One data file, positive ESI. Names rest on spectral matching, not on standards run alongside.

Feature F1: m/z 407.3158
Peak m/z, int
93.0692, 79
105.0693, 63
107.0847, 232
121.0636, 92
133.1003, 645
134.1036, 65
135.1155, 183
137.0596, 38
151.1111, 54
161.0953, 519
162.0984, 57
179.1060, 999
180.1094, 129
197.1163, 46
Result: Ion C25H43O4+, likely [M+H]+ of C25H42O4; structure open. Estimated probability 0.92. Retention time: 9.6 min.
Peak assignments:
- 197.1163: C11H17O3+
- 179.1060: C11H15O2+
- 161.0953: C11H13O+
- 151.1111: C10H15O+
- 135.1155: C10H15+
- 133.1003: C10H13+
- 121.0636: C8H9O+
- 107.0847: C8H11+
- 105.0693: C8H9+
- 93.0692: C7H9+
Ranked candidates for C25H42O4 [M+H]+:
- CCCCCCCCCCCCCC(=O)OC1CC(C)(C)C2=CC(=O)OC2(C)C1 (in silico) (0.21)
- not listed (0.79)

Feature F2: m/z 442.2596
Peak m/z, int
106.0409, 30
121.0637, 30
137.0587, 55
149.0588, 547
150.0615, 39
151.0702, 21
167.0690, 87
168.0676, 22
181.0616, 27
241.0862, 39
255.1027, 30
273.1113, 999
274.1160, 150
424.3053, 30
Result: Unassigned. Retention time: 6.6 min.

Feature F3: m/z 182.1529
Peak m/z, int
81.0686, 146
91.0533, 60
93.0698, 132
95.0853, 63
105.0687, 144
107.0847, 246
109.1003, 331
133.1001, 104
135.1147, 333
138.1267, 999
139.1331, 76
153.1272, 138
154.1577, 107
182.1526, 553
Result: The ion is C11H20NO+. Estimated probability 0.99. Retention time: 6.1 min.
Peak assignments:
- 182.1526: C11H20NO+ precursor
- 154.1577: C10H20N+
- 153.1272: C10H17O+
- 138.1267: C9H16N+
- 133.1001: C10H13+
- 109.1003: C8H13+
- 107.0847: C8H11+
- 105.0687: C8H9+
- 95.0853: C7H11+
- 93.0698: C7H9+
- 91.0533: C7H7+
- 81.0686: C6H9+

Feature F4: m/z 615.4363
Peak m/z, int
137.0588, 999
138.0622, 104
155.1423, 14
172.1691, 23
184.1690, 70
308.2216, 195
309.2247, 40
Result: The ion is C36H59N2O6+. Class: Phenols. Estimated probability 1.00. Retention time: 6.4 min.
Peak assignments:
- 308.2216: C18H30NO3+
- 184.1690: C11H22NO+
- 137.0588: C8H9O2+
Ranked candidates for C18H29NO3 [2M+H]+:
- Dihydrocapsaicin, COc1cc(CNC(=O)CCCCCCC(C)C)ccc1O (0.30)
- n-vanillyldecanamide, CCCCCCCCCC(=O)NCc1ccc(O)c(OC)c1 (0.21)
- N-[(4-hydroxy-3-methoxyphenyl)methyl]-7-methylnonanamide, CCC(C)CCCCCC(=O)NCc1ccc(O)c(OC)c1 (0.06)
- not listed (0.43)

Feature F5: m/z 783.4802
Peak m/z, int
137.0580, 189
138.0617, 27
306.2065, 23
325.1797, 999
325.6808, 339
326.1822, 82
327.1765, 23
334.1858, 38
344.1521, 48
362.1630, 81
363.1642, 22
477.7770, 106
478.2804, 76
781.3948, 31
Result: Unknown. Retention time: 6.2 min.

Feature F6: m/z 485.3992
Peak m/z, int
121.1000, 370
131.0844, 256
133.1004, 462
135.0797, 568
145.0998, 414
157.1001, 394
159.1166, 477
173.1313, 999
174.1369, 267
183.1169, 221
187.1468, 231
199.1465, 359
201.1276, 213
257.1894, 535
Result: The ion is C32H53O3+. Estimated probability 0.99. Retention time: 10.9 min.
Peak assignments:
- 257.1894: C18H25O+
- 199.1465: C15H19+
- 187.1468: C14H19+
- 183.1169: C14H15+
- 173.1313: C13H17+
- 159.1166: C12H15+
- 157.1001: C12H13+
- 145.0998: C11H13+
- 135.0797: C9H11O+
- 133.1004: C10H13+
- 131.0844: C10H11+
- 121.1000: C9H13+

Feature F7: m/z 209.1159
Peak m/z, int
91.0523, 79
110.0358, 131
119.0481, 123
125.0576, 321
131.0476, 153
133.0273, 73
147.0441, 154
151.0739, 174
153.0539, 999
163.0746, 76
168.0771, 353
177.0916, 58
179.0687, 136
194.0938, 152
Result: Ion C12H17O3+, likely [M+H]+ of C12H16O3; structure open. Class: Phenol ethers. Estimated probability 0.98. Retention time: 5.8 min.
Peak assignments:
- 179.0687: C10H11O3+
- 168.0771: C9H12O3+•
- 163.0746: C10H11O2+
- 153.0539: C8H9O3+
- 151.0739: C9H11O2+
- 147.0441: C9H7O2+
- 131.0476: C9H7O+
- 119.0481: C8H7O+
- 110.0358: C6H6O2+•
Ranked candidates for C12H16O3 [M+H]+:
- Elemicin, C=CCc1cc(OC)c(OC)c(OC)c1 (0.54)
- gamma-Asarone, C=CCc1cc(OC)c(OC)cc1OC (0.20)
- not listed (0.26)

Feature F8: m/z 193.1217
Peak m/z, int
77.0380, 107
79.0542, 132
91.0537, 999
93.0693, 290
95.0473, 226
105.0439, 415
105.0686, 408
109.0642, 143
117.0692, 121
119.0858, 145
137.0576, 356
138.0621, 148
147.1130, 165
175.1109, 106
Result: The ion is C12H17O2+. May be an in-source fragment. Estimated probability 0.96. Retention time: 5.9 min.
Peak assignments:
- 175.1109: C12H15O+
- 119.0858: C9H11+
- 117.0692: C9H9+
- 109.0642: C7H9O+
- 105.0686: C8H9+
- 93.0693: C7H9+
- 91.0537: C7H7+
- 79.0542: C6H7+
- 77.0380: C6H5+

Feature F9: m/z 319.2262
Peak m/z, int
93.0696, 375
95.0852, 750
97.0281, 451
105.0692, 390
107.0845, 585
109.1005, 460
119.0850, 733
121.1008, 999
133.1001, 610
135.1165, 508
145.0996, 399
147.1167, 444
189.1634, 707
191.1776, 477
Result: The ion is C20H31O3+. Estimated probability 1.00. Retention time: 5.9 min.
Peak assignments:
- 191.1776: C14H23+
- 189.1634: C14H21+
- 147.1167: C11H15+
- 145.0996: C11H13+
- 135.1165: C10H15+
- 133.1001: C10H13+
- 121.1008: C9H13+
- 119.0850: C9H11+
- 109.1005: C8H13+
- 107.0845: C8H11+
- 105.0692: C8H9+
- 97.0281: C5H5O2+
- 95.0852: C7H11+
- 93.0696: C7H9+

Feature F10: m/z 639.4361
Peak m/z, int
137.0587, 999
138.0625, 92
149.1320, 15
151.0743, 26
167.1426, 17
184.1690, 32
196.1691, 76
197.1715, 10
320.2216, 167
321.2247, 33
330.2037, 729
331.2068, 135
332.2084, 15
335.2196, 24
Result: The ion is C38H59N2O6+. Estimated probability 0.98. Retention time: 6.5 min.
Peak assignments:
- 330.2037: C20H28NO3+
- 320.2216: C19H30NO3+
- 196.1691: C12H22NO+
- 137.0587: C8H9O2+
Ranked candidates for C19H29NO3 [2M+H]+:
- N-[(4-hydroxy-3-methoxyphenyl)methyl]undec-10-enamide, C=CCCCCCCCCC(=O)NCc1ccc(O)c(OC)c1 (0.28)
- Homocapsaicin, COc1cc(CNC(=O)CCCCCC=CC(C)C)ccc1O (0.15)
- N-[(4-hydroxy-3-methoxyphenyl)methyl]-8-methyldec-6-enamide, CCC(C)C=CCCCCC(=O)NCc1ccc(O)c(OC)c1 (0.08)
- not listed (0.49)

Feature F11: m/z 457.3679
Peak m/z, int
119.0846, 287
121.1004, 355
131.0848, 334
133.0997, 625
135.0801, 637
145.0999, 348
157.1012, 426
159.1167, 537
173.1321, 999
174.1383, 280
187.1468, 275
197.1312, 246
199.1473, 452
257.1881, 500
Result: The ion is C30H49O3+. Estimated probability 1.00. Retention time: 10.4 min.
Peak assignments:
- 257.1881: C18H25O+
- 199.1473: C15H19+
- 197.1312: C15H17+
- 187.1468: C14H19+
- 173.1321: C13H17+
- 159.1167: C12H15+
- 157.1012: C12H13+
- 145.0999: C11H13+
- 135.0801: C9H11O+
- 133.0997: C10H13+
- 131.0848: C10H11+
- 121.1004: C9H13+
- 119.0846: C9H11+

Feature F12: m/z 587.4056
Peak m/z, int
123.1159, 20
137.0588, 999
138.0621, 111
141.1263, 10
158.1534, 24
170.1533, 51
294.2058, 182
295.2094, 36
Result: The ion is C34H55N2O6+. Class: Phenols. Estimated probability 1.00. Retention time: 6.0 min.
Peak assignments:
- 294.2058: C17H28NO3+
- 170.1533: C10H20NO+
- 137.0588: C8H9O2+
Ranked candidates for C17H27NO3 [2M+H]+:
- Nordihydrocapsaicin, COc1cc(CNC(=O)CCCCCC(C)C)ccc1O (0.30)
- Nonivamide, CCCCCCCCC(=O)NCc1ccc(O)c(OC)c1 (0.30)
- not listed (0.40)

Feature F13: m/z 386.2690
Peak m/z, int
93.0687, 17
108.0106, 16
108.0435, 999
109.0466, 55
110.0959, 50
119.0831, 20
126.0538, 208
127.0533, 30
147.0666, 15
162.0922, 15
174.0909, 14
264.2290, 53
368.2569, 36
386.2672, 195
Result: The ion is C24H36NO3+. Estimated probability 0.99. Retention time: 8.2 min.
Peak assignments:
- 386.2672: C24H36NO3+ precursor
- 126.0538: C6H8NO2+
- 110.0959: C7H12N+
- 108.0435: C6H6NO+
Ranked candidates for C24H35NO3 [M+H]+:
- CC12CCC(O)CC1CCC1C2CCC2(C)C(O)(c3cccnc3)CCC12O (0.08)
- [hydroxy(pyridin-3-yl)methyl] octadeca-9,12,15-trienoate, CCC=CCC=CCC=CCCCCCCCC(=O)OC(O)c1cccnc1 (0.06)
- not listed (0.86)

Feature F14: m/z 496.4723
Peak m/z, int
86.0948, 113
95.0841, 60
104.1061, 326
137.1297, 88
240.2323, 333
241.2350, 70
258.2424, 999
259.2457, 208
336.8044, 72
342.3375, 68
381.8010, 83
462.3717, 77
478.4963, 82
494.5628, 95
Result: The ion is C31H62NO3+. Estimated probability 0.95. Retention time: 10.9 min.
Peak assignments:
- 258.2424: C15H32NO2+
- 104.1061: C5H14NO+
- 95.0841: C7H11+

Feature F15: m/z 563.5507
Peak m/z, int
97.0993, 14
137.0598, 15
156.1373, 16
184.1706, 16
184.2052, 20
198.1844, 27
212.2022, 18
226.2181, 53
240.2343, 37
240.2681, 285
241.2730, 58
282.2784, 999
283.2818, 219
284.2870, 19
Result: The ion is C36H71N2O2+. Estimated probability 0.98. Retention time: 8.5 min.
Peak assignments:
- 282.2784: C18H36NO+
- 240.2681: C16H34N+

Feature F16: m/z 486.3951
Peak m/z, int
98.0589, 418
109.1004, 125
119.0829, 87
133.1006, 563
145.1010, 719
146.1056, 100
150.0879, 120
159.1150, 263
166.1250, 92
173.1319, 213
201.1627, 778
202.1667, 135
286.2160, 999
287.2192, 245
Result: The ion is C31H52NO3+. Estimated probability 0.97. Retention time: 10.2 min.
Peak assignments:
- 286.2160: C19H28NO+
- 201.1627: C15H21+
- 173.1319: C13H17+
- 145.1010: C11H13+
- 133.1006: C10H13+
- 109.1004: C8H13+
- 98.0589: C5H8NO+

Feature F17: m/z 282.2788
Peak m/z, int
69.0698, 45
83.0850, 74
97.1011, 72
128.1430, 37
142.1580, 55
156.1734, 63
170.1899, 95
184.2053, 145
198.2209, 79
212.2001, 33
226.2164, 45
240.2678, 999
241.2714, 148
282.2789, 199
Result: The ion is C18H36NO+. Estimated probability 1.00. Retention time: 8.4 min.
Peak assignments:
- 282.2789: C18H36NO+ precursor
- 240.2678: C16H34N+
- 198.2209: C13H28N+
- 184.2053: C12H26N+
- 170.1899: C11H24N+
- 156.1734: C10H22N+
- 142.1580: C9H20N+
- 97.1011: C7H13+
- 83.0850: C6H11+
- 69.0698: C5H9+

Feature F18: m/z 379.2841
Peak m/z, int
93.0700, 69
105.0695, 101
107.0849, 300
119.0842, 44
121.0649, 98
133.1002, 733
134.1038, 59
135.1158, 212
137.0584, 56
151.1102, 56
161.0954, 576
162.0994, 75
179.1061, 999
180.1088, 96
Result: Tentative composition C23H39O4+. Estimated probability 0.82. Retention time: 9.0 min.
Peak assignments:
- 179.1061: C11H15O2+
- 161.0954: C11H13O+
- 151.1102: C10H15O+
- 137.0584: C8H9O2+
- 135.1158: C10H15+
- 133.1002: C10H13+
- 121.0649: C8H9O+
- 119.0842: C9H11+
- 107.0849: C8H11+
- 105.0695: C8H9+
- 93.0700: C7H9+

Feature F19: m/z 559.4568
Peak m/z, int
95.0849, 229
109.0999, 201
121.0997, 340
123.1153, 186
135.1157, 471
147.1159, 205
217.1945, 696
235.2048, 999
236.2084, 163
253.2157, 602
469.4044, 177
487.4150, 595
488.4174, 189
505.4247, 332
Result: Ion C32H63O7+, likely [M+H]+ of C32H62O7; structure open. Estimated probability 0.95. Retention time: 7.4 min.
Peak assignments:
- 253.2157: C16H29O2+
- 235.2048: C16H27O+
- 217.1945: C16H25+
- 147.1159: C11H15+
- 135.1157: C10H15+
- 123.1153: C9H15+
- 121.0997: C9H13+
- 109.0999: C8H13+
- 95.0849: C7H11+
Ranked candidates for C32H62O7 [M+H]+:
- O=C(O)CCCCCCCCC(O)CCCCCCOC(=O)CCCCCCCCC(O)CCCCCCO (0.17)
- O=C(O)CCCCCCCCC(CCCCCCO)OC(=O)CCCCCCCCC(O)CCCCCCO (0.06)
- not listed (0.77)

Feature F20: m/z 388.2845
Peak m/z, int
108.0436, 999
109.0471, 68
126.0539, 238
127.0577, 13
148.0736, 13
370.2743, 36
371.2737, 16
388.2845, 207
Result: Tentative composition C24H38NO3+. Estimated probability 0.83. Retention time: 8.6 min.
Peak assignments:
- 388.2845: C24H38NO3+ precursor
- 126.0539: C6H8NO2+
- 108.0436: C6H6NO+

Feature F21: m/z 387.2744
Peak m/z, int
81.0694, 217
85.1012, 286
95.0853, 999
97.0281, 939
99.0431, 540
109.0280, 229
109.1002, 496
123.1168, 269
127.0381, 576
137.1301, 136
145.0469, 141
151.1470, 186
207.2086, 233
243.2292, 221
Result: The ion is C21H39O6+. Estimated probability 0.93. Retention time: 7.8 min.
Peak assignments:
- 151.1470: C11H19+
- 127.0381: C6H7O3+
- 123.1168: C9H15+
- 109.1002: C8H13+
- 109.0280: C6H5O2+
- 99.0431: C5H7O2+
- 97.0281: C5H5O2+
- 95.0853: C7H11+
- 85.1012: C6H13+
- 81.0694: C6H9+

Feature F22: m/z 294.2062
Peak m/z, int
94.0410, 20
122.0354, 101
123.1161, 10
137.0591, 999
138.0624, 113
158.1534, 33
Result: The ion is C17H28NO3+. Class: Phenols. Estimated probability 1.00. Retention time: 6.0 min.
Peak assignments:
- 137.0591: C8H9O2+
- 122.0354: C7H6O2+•

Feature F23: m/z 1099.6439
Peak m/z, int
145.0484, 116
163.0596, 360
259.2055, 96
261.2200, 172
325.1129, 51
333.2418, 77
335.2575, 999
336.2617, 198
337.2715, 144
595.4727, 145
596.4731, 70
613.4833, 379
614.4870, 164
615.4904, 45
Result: Not annotated. Retention time: 9.2 min.

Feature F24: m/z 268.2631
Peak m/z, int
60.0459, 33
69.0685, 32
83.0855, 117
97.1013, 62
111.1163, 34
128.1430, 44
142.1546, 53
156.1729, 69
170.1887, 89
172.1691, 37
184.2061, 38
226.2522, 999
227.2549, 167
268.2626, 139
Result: The ion is C17H34NO+. Estimated probability 0.98. Retention time: 8.0 min.
Peak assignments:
- 268.2626: C17H34NO+ precursor
- 226.2522: C15H32N+
- 170.1887: C11H24N+
- 156.1729: C10H22N+
- 128.1430: C8H18N+
- 97.1013: C7H13+
- 83.0855: C6H11+
Ranked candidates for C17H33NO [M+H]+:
- CCCCC=CCCCCCCCCCNC(C)=O (in silico) (0.10)
- not listed (0.90)

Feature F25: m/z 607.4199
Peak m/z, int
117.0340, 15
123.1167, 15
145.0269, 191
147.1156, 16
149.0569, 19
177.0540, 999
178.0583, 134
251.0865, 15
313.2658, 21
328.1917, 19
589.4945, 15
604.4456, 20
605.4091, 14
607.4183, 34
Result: The ion is C35H59O8+. Class: Cinnamic acids and derivatives. Estimated probability 0.99. Retention time: 9.4 min.
Peak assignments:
- 607.4183: C35H59O8+ precursor
- 177.0540: C10H9O3+
- 145.0269: C9H5O2+

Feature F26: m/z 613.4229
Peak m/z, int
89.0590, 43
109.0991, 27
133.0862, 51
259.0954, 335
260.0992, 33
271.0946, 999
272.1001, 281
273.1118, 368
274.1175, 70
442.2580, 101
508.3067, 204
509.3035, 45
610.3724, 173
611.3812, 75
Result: Ion C36H57N2O6+, likely [M+H]+ of C36H56N2O6; structure open. Estimated probability 0.91. Retention time: 8.1 min.
Peak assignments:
- 442.2580: C26H36NO5+
- 273.1118: C16H17O4+
- 271.0946: C16H15O4+
- 259.0954: C15H15O4+
Ranked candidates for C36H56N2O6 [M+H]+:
- COc1cc(CNC(=O)CCCCCCC(C)C)cc(-c2cc(CNC(=O)CCCCCCC(C)C)cc(OC)c2O)c1O (in silico) (0.20)
- not listed (0.80)

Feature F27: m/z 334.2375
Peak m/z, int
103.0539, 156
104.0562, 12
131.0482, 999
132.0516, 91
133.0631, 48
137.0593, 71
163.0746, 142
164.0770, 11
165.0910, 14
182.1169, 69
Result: The ion is C20H32NO3+. Estimated probability 1.00. Retention time: 6.7 min.
Peak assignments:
- 182.1169: C10H16NO2+
- 163.0746: C10H11O2+
- 137.0593: C8H9O2+
- 133.0631: C9H9O+
- 131.0482: C9H7O+
- 103.0539: C8H7+
Ranked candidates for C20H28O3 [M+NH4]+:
- O-geranylconiferyl alcohol, COc1cc(C=CCO)ccc1OCC=C(C)CCC=C(C)C (0.10)
- COc1cc(C=CCOCC=C(C)CCC=C(C)C)ccc1O (0.04)
- not listed (0.86)

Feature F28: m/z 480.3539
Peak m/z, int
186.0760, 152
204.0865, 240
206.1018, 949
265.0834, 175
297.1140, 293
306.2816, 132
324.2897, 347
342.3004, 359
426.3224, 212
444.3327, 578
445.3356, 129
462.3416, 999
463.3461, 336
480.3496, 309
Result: Ion C24H50NO8+, likely [M+H]+ of C24H49NO8; structure open. Estimated probability 0.93. Retention time: 6.3 min.
Peak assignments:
- 480.3496: C24H50NO8+ precursor
- 462.3416: C24H48NO7+
- 206.1018: C8H16NO5+
- 204.0865: C8H14NO5+
- 186.0760: C8H12NO4+

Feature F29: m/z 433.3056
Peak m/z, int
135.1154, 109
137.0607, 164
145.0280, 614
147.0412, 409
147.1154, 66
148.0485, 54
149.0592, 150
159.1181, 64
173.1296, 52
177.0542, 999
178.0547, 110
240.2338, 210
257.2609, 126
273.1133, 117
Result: No annotation. Retention time: 6.6 min.

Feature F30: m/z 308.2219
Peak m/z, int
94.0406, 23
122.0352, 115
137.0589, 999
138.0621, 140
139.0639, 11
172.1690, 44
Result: [M+H]+ of Dihydrocapsaicin (C18H29NO3); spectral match. C(CCCCC(C)C)CC(=O)NCc1ccc(O)c(OC)c1. Retention time: 6.4 min.
Peak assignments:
- 172.1690: C10H22NO+ (piece *NC(=O)CCCCCCC(C)C)
- 137.0589: C8H9O2+ (piece *Cc1ccc(O)c(OC)c1)
- 122.0352: C7H6O2+•

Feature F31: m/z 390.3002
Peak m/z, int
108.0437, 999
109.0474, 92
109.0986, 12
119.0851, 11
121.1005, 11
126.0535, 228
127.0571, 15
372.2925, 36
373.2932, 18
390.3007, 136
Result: Ion C24H40NO3+, likely [M+H]+ of C24H39NO3; structure open. Estimated probability 0.99. Retention time: 9.0 min.
Peak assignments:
- 390.3007: C24H40NO3+ precursor
- 126.0535: C6H8NO2+
- 108.0437: C6H6NO+

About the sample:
Source given for the study: food metagenome
Mass spectrometer: maXis
Run details: method: C18 reverse phase, positive ESI, maXis Impact HD; material: food; extract: ethanol-water
Project: GFOP - Food - Plate1-26;28
